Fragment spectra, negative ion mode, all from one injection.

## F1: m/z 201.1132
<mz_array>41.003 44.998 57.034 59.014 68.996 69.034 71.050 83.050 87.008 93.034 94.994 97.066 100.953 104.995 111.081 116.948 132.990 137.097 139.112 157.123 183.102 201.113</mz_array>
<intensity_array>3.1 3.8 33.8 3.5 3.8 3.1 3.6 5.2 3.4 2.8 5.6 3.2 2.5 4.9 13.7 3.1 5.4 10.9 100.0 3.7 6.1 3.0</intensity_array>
Likely formula C10H18O4 ([M-H]-, ion C10H17O4-). Class: Fatty Acyls. Observed at 696 s. Energy setting: 35.
Peaks: 57.034 = C3H5O- (C7H12O3 lost); 83.050 = C5H7O- (C5H10O3 lost); 111.081 = C7H11O- (C3H6O3 lost); 137.097 = C9H13O- (CH2O2 + H2O lost); 139.112 = C9H15O- (CH2O3 lost); 183.102 = C10H15O3- (H2O lost); 201.113 = C10H17O4- (precursor)

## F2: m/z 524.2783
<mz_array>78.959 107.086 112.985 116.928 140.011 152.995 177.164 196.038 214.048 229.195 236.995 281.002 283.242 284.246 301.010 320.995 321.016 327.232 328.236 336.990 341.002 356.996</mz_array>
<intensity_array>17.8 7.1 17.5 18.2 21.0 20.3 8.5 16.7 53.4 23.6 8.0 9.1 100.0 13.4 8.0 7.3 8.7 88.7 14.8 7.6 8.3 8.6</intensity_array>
Fragments are those of a lysophosphatidylethanolamine. Mass fits LPE 22:6, C27H44NO7P, as [M-H]-. Observed at 841 s. Energy setting: 35.
Peaks: 78.959 = O3P-; 107.086 = C8H11-; 140.011 = C2H7NO4P-; 152.995 = C3H6O5P-; 177.164 = C13H21-; 196.038 = C5H11NO5P-; 214.048 = C5H13NO6P-; 229.195 = C17H25-; 236.995 = C10H6O5P-; 283.242 = C21H31-; 327.232 = C22H31O2- (C5H12NO5P lost)

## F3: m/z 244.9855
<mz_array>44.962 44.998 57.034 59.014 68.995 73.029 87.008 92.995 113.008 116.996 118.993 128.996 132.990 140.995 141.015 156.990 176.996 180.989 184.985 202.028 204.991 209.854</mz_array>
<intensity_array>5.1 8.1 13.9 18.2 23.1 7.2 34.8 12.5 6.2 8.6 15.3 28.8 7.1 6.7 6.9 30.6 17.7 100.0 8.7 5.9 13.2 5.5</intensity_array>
The ion is C5H3F5NaO4-. This ion alone may not settle the call. Observed at 728 s. Energy setting: 35.
Peaks: 44.998 = CHO2- (C4H2F5NaO2 lost); 59.014 = C2H3O2- (C3F5NaO2 lost); 87.008 = C3H3O3- (C2F5NaO lost); 128.996 = C3H3FNaO3- (C2F4O lost); 180.989 = C4H2F4NaO2- (CHFO2 lost); 184.985 = C3H2F4NaO3- (C2HFO lost)

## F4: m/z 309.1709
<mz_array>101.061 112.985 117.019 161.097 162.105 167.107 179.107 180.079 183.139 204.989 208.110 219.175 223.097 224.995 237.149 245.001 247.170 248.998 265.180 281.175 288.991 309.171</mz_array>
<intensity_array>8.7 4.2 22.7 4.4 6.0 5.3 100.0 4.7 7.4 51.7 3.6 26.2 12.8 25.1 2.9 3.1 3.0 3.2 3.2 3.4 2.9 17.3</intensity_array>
Likely formula C17H26O5 ([M-H]-, ion C17H25O5-). Observed at 788 s. Energy setting: 20.
Peaks: 101.061 = C5H9O2-; 117.019 = C4H5O4- (C13H20O lost); 161.097 = C11H13O- (C6H12O4 lost); 167.107 = C10H15O2- (C7H10O3 lost); 179.107 = C11H15O2- (C6H10O3 lost); 183.139 = C11H19O2- (C6H6O3 lost); 219.175 = C15H23O- (C2H2O4 lost); 223.097 = C12H15O4- (C5H10O lost); 309.171 = C17H25O5- (precursor)

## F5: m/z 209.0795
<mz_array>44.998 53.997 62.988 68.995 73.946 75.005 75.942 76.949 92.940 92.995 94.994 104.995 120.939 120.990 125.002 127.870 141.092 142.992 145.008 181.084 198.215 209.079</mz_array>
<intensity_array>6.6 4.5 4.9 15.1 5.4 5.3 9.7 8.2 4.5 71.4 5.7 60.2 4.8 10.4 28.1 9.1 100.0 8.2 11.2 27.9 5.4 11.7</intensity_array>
The ion is C9H14NaO4-. This ion alone may not settle the call. Observed at 671 s. Energy setting: 35.
Peaks: 44.998 = CHO2- (C8H13NaO2 lost); 68.995 = CH2NaO2- (C8H12O2 lost); 92.995 = C3H2NaO2- (C6H12O2 lost); 104.995 = C4H2NaO2- (C5H12O2 lost); 120.990 = C4H2NaO3- (C5H12O lost); 141.092 = C8H13O2- (CHNaO2 lost); 181.084 = C8H14NaO3- (CO lost); 209.079 = C9H14NaO4- (precursor)

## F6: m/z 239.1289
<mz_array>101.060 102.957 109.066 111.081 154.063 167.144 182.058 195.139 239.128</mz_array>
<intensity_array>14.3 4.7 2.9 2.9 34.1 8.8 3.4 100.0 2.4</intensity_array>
Likely formula C13H20O4 ([M-H]-, ion C13H19O4-). Observed at 802 s. Energy setting: 20.
Candidates for C13H20O4 [M-H]-, with the chance of each: 7% CC(C)CC(=O)C1=C(O)C(CC(C)C)OC1=O; 7% CC(C)(C)C(=O)C1(O)OC(=O)C=C1C(C)(C)C (in silico); 86% not listed
Peaks: 101.060 = C5H9O2- (C8H10O2 lost); 154.063 = C8H10O3-•; 167.144 = C11H19O- (C2O3 lost); 195.139 = C12H19O2- (CO2 lost); 239.128 = C13H19O4- (precursor)

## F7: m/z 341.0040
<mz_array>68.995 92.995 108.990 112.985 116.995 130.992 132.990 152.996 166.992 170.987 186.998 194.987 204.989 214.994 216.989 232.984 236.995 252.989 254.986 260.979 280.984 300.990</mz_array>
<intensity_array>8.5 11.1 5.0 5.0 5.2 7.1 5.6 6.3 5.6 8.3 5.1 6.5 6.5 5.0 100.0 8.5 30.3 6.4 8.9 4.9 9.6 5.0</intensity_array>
Unknown. Observed at 797 s. Energy setting: 35.

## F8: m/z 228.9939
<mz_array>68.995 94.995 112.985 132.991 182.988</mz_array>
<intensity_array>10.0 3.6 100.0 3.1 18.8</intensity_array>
The ion is C4H3F6O4-. Observed at 671 s. Energy setting: 20.
Peaks: 68.995 = CF3- (C3H3F3O4 lost); 112.985 = C2F3O2- (C2H3F3O2 lost); 182.988 = C3HF6O2- (CH2O2 lost)

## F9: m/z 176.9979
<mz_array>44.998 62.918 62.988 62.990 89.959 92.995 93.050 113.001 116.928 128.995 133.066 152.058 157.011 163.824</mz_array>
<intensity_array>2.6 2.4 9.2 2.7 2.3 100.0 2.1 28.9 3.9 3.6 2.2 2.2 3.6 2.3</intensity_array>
The ion is C4H2F5O2-. Observed at 720 s. Energy setting: 20.
Peaks: 62.988 = CFO2- (C3H2F4 lost); 92.995 = C3F3- (CH2F2O2 lost); 113.001 = C3HF4- (CHFO2 lost)

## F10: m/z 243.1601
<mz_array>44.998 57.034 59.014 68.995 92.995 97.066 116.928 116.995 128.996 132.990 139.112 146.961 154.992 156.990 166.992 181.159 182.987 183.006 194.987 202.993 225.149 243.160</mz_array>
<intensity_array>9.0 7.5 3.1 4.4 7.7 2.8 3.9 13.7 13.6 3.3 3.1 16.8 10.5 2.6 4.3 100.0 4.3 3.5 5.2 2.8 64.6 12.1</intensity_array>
Likely formula C13H24O4 ([M-H]-, ion C13H23O4-). Observed at 768 s. Energy setting: 35.
Candidates for C13H24O4 [M-H]-, with the chance of each: 14% Brassylic acid, O=C(O)CCCCCCCCCCCC(=O)O; 86% not listed
Peaks: 44.998 = CHO2- (C12H22O2 lost); 57.034 = C3H5O- (C10H18O3 lost); 181.159 = C12H21O- (CH2O3 lost); 225.149 = C13H21O3- (H2O lost); 243.160 = C13H23O4- (precursor)

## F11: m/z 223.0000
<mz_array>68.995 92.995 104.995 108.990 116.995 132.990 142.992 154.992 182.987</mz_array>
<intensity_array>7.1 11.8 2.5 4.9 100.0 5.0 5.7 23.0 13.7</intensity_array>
The ion is C6H2F7O-. Observed at 745 s. Energy setting: 35.
Peaks: 68.995 = CF3- (C5H2F4O lost); 92.995 = C3F3- (C3H2F4O lost); 108.990 = C3F3O- (C3H2F4 lost); 116.995 = C5F3- (CH2F4O lost); 142.992 = C4F5- (C2H2F2O lost); 154.992 = C5F5- (CH2F2O lost)

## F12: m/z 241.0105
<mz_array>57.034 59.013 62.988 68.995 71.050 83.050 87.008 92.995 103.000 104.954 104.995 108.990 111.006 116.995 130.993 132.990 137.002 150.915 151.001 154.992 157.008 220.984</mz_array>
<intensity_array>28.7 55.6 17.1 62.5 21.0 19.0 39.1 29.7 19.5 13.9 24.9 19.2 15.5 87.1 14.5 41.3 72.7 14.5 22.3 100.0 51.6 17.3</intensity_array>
The ion is C6H4F7O2-. Observed at 722 s. Energy setting: 35.
Peaks: 59.013 = C2H3O2- (C4HF7 lost); 62.988 = CFO2- (C5H4F6 lost); 68.995 = CF3- (C5H4F4O2 lost); 92.995 = C3F3- (C3H4F4O2 lost); 103.000 = C4HF2O- (C2H3F5O lost); 104.995 = C4F3- (C2H4F4O2 lost); 108.990 = C3F3O- (C3H4F4O lost); 111.006 = C3H2F3O- (C3H2F4O lost); 116.995 = C5F3- (CH4F4O2 lost); 137.002 = C5HF4- (CH3F3O2 lost); 154.992 = C5F5- (CH4F2O2 lost); 157.008 = C5H2F5- (CH2F2O2 lost)

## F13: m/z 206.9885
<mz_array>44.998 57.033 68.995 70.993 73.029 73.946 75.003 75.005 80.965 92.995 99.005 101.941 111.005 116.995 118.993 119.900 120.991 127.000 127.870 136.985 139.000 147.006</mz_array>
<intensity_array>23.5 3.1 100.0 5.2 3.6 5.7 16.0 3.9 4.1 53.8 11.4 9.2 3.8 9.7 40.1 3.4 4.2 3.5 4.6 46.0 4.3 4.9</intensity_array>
The ion is C5HF6O2-. Observed at 691 s. Energy setting: 35.
Peaks: 44.998 = CHO2- (C4F6 lost); 68.995 = CF3- (C4HF3O2 lost); 70.993 = C3FO- (C2HF5O lost); 92.995 = C3F3- (C2HF3O2 lost); 99.005 = C5HF2- (F4O2 lost); 116.995 = C5F3- (HF3O2 lost); 118.993 = C2F5- (C3HFO2 lost); 120.991 = C4F3O- (CHF3O lost); 136.985 = C4F3O2- (CHF3 lost)

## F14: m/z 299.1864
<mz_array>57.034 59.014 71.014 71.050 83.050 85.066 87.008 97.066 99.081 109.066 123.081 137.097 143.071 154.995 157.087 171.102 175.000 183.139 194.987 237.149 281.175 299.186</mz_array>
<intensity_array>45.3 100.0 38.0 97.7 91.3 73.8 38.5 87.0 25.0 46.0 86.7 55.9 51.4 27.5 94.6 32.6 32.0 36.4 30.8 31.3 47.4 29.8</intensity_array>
Likely formula C16H28O5 ([M-H]-, ion C16H27O5-). Observed at 708 s. Energy setting: 35.
Peaks: 57.034 = C3H5O-; 59.014 = C2H3O2-; 71.014 = C3H3O2-; 71.050 = C4H7O-; 83.050 = C5H7O-; 85.066 = C5H9O-; 87.008 = C3H3O3-; 97.066 = C6H9O-; 99.081 = C6H11O-; 109.066 = C7H9O- (C9H18O4 lost); 123.081 = C8H11O- (C8H16O4 lost); 137.097 = C9H13O- (C7H14O4 lost); 143.071 = C7H11O3- (C9H16O2 lost); 157.087 = C8H13O3- (C8H14O2 lost); 171.102 = C9H15O3- (C7H12O2 lost); 183.139 = C11H19O2- (C5H8O3 lost); 237.149 = C14H21O3- (C2H6O2 lost); 281.175 = C16H25O4- (H2O lost); 299.186 = C16H27O5- (precursor)

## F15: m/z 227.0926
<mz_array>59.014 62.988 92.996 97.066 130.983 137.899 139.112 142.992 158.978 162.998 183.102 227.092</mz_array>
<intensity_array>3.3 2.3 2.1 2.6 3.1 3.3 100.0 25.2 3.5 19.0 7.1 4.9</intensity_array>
Likely formula C11H16O5 ([M-H]-, ion C11H15O5-). Observed at 679 s. Energy setting: 20.
Candidates for C11H16O5 [M-H]-, with the chance of each: 7% CC1=CC(=O)OC1(O)CCC(C)CC(=O)O; 93% not listed
Peaks: 139.112 = C9H15O- (C2O4 lost); 183.102 = C10H15O3- (CO2 lost); 227.092 = C11H15O5- (precursor)

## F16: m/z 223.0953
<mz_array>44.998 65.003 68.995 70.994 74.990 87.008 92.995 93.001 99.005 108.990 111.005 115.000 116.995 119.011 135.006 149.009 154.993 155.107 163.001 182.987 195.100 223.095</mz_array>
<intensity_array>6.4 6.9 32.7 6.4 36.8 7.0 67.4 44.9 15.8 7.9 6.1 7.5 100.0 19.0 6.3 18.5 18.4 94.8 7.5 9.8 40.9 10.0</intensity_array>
Likely formula C10H18O4 ([M+Na-2H]-, ion C10H16NaO4-). This ion alone may not settle the call. Observed at 699 s. Energy setting: 35.
Peaks: 44.998 = CHO2- (C9H15NaO2 lost); 65.003 = C4HO- (C6H15NaO3 lost); 68.995 = CH2NaO2- (C9H14O2 lost); 87.008 = C3H3O3- (C7H13NaO lost); 92.995 = C3H2NaO2- (C7H14O2 lost); 108.990 = C3H2NaO3- (C7H14O lost); 119.011 = C5H4NaO2- (C5H12O2 lost); 135.006 = C5H4NaO3- (C5H12O lost); 155.107 = C9H15O2- (CHNaO2 lost); 195.100 = C9H16NaO3- (CO lost); 223.095 = C10H16NaO4- (precursor)

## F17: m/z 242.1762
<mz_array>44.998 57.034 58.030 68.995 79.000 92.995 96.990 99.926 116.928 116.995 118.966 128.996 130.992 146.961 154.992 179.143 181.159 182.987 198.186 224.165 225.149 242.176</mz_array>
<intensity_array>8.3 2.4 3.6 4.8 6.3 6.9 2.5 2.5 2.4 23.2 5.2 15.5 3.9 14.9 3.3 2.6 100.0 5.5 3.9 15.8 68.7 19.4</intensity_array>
Likely formula C13H25NO3 ([M-H]-, ion C13H24NO3-). Observed at 731 s. Energy setting: 35.
Candidates for C13H25NO3 [M-H]-, with the chance of each: 16% 13-amino-13-oxotridecanoic acid, NC(=O)CCCCCCCCCCCC(=O)O (in silico); 84% not listed
Peaks: 44.998 = CHO2- (C12H23NO lost); 181.159 = C12H21O- (CH3NO2 lost); 224.165 = C13H22NO2- (H2O lost); 225.149 = C13H21O3- (NH3 lost); 242.176 = C13H24NO3- (precursor)

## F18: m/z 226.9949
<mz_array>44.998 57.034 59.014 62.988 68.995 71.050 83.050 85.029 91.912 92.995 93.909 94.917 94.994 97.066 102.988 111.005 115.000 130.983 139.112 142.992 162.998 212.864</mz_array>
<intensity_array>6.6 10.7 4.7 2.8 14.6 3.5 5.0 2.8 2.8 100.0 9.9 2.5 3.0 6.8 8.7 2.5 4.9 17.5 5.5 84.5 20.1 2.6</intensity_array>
The ion is C5H2F7O2-. Observed at 671 s. Energy setting: 35.
Peaks: 44.998 = CHO2- (C4HF7 lost); 68.995 = CF3- (C4H2F4O2 lost); 92.995 = C3F3- (C2H2F4O2 lost); 142.992 = C4F5- (CH2F2O2 lost); 162.998 = C4HF6- (CHFO2 lost)

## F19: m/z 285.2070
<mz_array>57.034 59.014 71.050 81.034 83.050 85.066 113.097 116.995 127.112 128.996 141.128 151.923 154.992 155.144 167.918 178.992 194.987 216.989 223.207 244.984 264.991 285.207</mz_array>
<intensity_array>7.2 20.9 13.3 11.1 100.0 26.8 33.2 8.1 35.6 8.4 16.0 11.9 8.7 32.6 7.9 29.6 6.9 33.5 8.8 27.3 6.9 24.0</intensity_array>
The ion is C16H29O4-. Observed at 797 s. Energy setting: 35.
Peaks: 57.034 = C3H5O-; 59.014 = C2H3O2-; 71.050 = C4H7O-; 81.034 = C5H5O-; 83.050 = C5H7O-; 85.066 = C5H9O-; 113.097 = C7H13O- (C9H16O3 lost); 127.112 = C8H15O- (C8H14O3 lost); 141.128 = C9H17O- (C7H12O3 lost); 155.144 = C10H19O- (C6H10O3 lost); 223.207 = C15H27O- (CH2O3 lost); 285.207 = C16H29O4- (precursor)

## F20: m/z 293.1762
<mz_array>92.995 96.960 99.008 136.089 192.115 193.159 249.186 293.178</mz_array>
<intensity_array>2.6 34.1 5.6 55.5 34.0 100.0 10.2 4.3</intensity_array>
Likely formula C17H26O4 ([M-H]-, ion C17H25O4-). Observed at 808 s. Energy setting: 35.
Peaks: 99.008 = C4H3O3- (C13H22O lost); 136.089 = C9H12O-•; 192.115 = C12H16O2-•; 193.159 = C13H21O- (C4H4O3 lost); 249.186 = C16H25O2- (CO2 lost); 293.178 = C17H25O4- (precursor)

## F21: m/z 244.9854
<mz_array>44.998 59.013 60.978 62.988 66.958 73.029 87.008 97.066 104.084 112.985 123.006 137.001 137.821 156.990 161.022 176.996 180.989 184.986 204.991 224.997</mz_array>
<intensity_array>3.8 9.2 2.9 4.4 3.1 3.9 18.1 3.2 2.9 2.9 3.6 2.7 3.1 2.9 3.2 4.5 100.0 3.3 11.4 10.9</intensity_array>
The ion is C5H3F5NaO4-. This ion alone may not settle the call. Observed at 722 s. Energy setting: 20.
Peaks: 59.013 = C2H3O2- (C3F5NaO2 lost); 62.988 = CFO2- (C4H3F4NaO2 lost); 87.008 = C3H3O3- (C2F5NaO lost); 180.989 = C4H2F4NaO2- (CHFO2 lost)

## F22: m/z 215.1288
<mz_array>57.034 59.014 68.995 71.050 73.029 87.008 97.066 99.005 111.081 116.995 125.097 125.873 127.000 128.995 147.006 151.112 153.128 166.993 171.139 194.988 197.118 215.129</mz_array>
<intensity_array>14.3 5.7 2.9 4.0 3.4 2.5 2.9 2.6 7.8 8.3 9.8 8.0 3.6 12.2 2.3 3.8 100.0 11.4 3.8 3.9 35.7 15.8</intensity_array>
Tentative: Undecanedioic acid (C11H20O4, [M-H]-), O=C(O)CCCCCCCCCC(=O)O, or a close isomer. In shorthand, FA 11:1;O2. Observed at 721 s. Energy setting: 35.
Peaks: 57.034 = C3H5O- (C8H14O3 lost); 71.050 = C4H7O- (C7H12O3 lost); 97.066 = C6H9O- (C5H10O3 lost); 125.097 = C8H13O- (C3H6O3 lost); 151.112 = C10H15O- (CH2O2 + H2O lost); 153.128 = C10H17O- (CH2O3 lost); 171.139 = C10H19O2- (CO2 lost); 197.118 = C11H17O3- (H2O lost); 215.129 = C11H19O4- (precursor)

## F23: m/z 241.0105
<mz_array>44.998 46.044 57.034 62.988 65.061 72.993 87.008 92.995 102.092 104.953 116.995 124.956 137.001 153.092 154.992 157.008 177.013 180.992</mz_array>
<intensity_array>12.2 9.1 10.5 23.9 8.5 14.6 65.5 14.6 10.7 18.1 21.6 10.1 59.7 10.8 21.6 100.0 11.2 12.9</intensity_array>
The ion is C6H4F7O2-. Observed at 672 s. Energy setting: 20.
Peaks: 44.998 = CHO2- (C5H3F7 lost); 62.988 = CFO2- (C5H4F6 lost); 92.995 = C3F3- (C3H4F4O2 lost); 116.995 = C5F3- (CH4F4O2 lost); 137.001 = C5HF4- (CH3F3O2 lost); 154.992 = C5F5- (CH4F2O2 lost); 157.008 = C5H2F5- (CH2F2O2 lost); 177.013 = C5H3F6- (CHFO2 lost)

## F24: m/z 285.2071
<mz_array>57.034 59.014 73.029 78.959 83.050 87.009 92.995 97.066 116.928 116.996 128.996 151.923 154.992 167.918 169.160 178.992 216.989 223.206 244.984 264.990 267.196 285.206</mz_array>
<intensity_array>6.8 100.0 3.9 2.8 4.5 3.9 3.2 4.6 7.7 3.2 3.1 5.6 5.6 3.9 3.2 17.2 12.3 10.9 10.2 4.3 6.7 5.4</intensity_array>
The ion is C16H29O4-. Observed at 846 s. Energy setting: 35.
Peaks: 57.034 = C3H5O-; 59.014 = C2H3O2-; 83.050 = C5H7O-; 97.066 = C6H9O- (C10H20O3 lost); 223.206 = C15H27O- (CH2O3 lost); 267.196 = C16H27O3- (H2O lost); 285.206 = C16H29O4- (precursor)

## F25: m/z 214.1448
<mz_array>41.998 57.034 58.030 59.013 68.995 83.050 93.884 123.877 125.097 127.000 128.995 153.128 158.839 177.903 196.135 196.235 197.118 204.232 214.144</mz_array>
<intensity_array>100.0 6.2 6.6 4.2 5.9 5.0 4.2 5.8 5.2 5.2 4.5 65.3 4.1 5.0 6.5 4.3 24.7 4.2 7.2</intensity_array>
Likely formula C11H21NO3 ([M-H]-, ion C11H20NO3-). Observed at 684 s. Energy setting: 35.
Candidates for C11H21NO3 [M-H]-, with the chance of each: 15% 11-amino-11-oxoundecanoic acid, NC(=O)CCCCCCCCCC(=O)O (in silico); 4% N-hydroxy-10-oxoundecanamide, CC(=O)CCCCCCCCC(=O)NO; 81% not listed
Peaks: 41.998 = CNO- (C10H20O2 lost); 57.034 = C3H5O- (C8H15NO2 lost); 58.030 = C2H4NO- (C9H16O2 lost); 59.013 = C2H3O2- (C9H17NO lost); 83.050 = C5H7O- (C6H13NO2 lost); 125.097 = C8H13O- (C3H7NO2 lost); 153.128 = C10H17O- (CH3NO2 lost); 196.135 = C11H18NO2- (H2O lost); 197.118 = C11H17O3- (NH3 lost); 214.144 = C11H20NO3- (precursor)

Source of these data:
Organism: Homo sapiens
Mass spectrometer: Thermo Orbitrap Fusion Lumos Tribrid
Preparation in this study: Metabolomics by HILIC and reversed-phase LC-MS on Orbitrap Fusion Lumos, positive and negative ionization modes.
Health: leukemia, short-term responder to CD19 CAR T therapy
Treatment: rapamycin (mTOR inhibitor)
Method: reversed-phase negative mode
Material: CAR-T cells
Dataset: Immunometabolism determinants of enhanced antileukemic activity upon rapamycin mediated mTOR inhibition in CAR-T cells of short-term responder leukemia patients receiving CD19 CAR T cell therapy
